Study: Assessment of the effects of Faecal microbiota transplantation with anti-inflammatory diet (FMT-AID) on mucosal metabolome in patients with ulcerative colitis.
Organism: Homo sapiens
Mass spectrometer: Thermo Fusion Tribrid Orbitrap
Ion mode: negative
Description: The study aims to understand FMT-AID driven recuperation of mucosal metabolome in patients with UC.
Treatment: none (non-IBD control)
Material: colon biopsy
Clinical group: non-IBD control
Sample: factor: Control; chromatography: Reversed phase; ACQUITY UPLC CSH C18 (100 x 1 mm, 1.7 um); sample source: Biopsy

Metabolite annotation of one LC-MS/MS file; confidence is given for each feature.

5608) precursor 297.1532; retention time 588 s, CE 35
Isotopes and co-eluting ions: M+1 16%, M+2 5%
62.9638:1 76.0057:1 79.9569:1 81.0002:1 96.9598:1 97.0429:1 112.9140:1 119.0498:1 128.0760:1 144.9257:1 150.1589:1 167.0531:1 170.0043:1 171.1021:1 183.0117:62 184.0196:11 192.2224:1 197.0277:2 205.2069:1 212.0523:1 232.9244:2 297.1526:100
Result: Likely formula C16H26O3S ([M-H]-, ion C16H25O3S-). Class: Benzene and substituted derivatives. Confidence 0.98.
Peaks:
- m/z 183.0117 C8H7O3S- (loss of C8H18)
- m/z 184.0196 C8H8O3S-•
- m/z 297.1526 precursor
Chance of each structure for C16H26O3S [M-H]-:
- 4-decan-3-ylbenzenesulfonic acid, CCCCCCCC(CC)c1ccc(S(=O)(=O)O)cc1, p=0.19
- 4-decan-2-ylbenzenesulfonic acid, CCCCCCCCC(C)c1ccc(S(=O)(=O)O)cc1, p=0.07
- 4-decylbenzenesulfonic acid, CCCCCCCCCCc1ccc(S(=O)(=O)O)cc1, p=0.05
- 4-decan-5-ylbenzenesulfonic acid, CCCCCC(CCCC)c1ccc(S(=O)(=O)O)cc1, p=0.04
- C10-LAS, CCCCCCC(CCC)c1ccc(S(=O)(=O)O)cc1, p=0.04
- none of these, p=0.61

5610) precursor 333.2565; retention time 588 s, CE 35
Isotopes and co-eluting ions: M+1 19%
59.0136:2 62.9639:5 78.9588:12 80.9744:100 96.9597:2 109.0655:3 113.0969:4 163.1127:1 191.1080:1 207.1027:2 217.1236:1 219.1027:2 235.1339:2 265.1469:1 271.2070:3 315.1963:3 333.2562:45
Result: Likely formula C18H39O3P ([M-H]-, ion C18H38O3P-). Confidence 0.94.
Peaks:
- m/z 78.9588 O3P-
- m/z 80.9744 H2O3P-
- m/z 333.2562 precursor
Chance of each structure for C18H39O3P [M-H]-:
- CCCCCCCCCCCCCCCCCCO[PH](=O)O, p=0.29
- octadecan-3-yl dihydrogen phosphite, CCCCCCCCCCCCCCCC(CC)OP(O)O, p=0.03
- CC(C)CCCCCCCCCCCCCCCOP(O)O (in silico), p=0.03
- none of these, p=0.65

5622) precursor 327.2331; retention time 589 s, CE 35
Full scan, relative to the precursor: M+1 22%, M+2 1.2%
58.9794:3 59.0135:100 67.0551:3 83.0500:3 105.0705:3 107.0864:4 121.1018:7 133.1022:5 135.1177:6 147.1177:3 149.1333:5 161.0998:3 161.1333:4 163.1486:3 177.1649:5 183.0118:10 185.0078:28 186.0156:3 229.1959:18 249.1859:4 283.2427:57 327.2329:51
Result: Tentative: FA 22:6 (C22H32O2, [M-H]-). Double-bond position and branching are not determined. Class: fatty acid.
Peaks:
- m/z 59.0135 C2H3O2-
- m/z 67.0551 C5H7-
- m/z 83.0500 C5H7O-
- m/z 105.0705 C8H9-
- m/z 107.0864 C8H11-
- m/z 121.1018 C9H13-
- m/z 133.1022 C10H13- (loss of C12H18O2)
- m/z 135.1177 C10H15- (loss of C12H16O2)
- m/z 147.1177 C11H15- (loss of C11H16O2)
- m/z 149.1333 C11H17- (loss of C11H14O2)
- m/z 161.1333 C12H17- (loss of C10H14O2)
- m/z 163.1486 C12H19- (loss of C10H12O2)
- m/z 229.1959 C17H25- (loss of C5H6O2)
- m/z 249.1859 C16H25O2- (loss of C6H6)
- m/z 283.2427 C21H31- (loss of CO2)
- m/z 327.2329 precursor

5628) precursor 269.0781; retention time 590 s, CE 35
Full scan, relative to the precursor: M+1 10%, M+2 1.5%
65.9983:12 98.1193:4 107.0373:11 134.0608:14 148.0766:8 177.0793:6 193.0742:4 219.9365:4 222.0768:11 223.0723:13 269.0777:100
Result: Composition C11H13N2O6-; not identified further. Confidence 0.99.
Peaks:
- m/z 65.9983 C3NO-
- m/z 107.0373 C6H5NO-•
- m/z 134.0608 C8H8NO- (loss of C3H5NO5)
- m/z 148.0766 C9H10NO- (loss of C2H3NO5)
- m/z 177.0793 C10H11NO2-•
- m/z 193.0742 C10H11NO3-•
- m/z 223.0723 C10H11N2O4- (loss of CH2O2)
- m/z 269.0777 precursor

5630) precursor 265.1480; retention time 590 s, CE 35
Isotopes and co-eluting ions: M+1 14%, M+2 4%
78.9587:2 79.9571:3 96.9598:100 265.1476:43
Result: [M-H]- of C12H26O4S: Dodecyl sulfate, CCCCCCCCCCCCOS(=O)(=O)O, or an isomer much like it. Class: Organic sulfuric acids and derivatives. Confidence 0.91.
Peaks:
- m/z 96.9598 HO4S- (loss of C12H24)
- m/z 265.1476 precursor
Chance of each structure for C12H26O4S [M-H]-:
- Dodecyl sulfate, CCCCCCCCCCCCOS(=O)(=O)O, p=0.91
- none of these, p=0.09
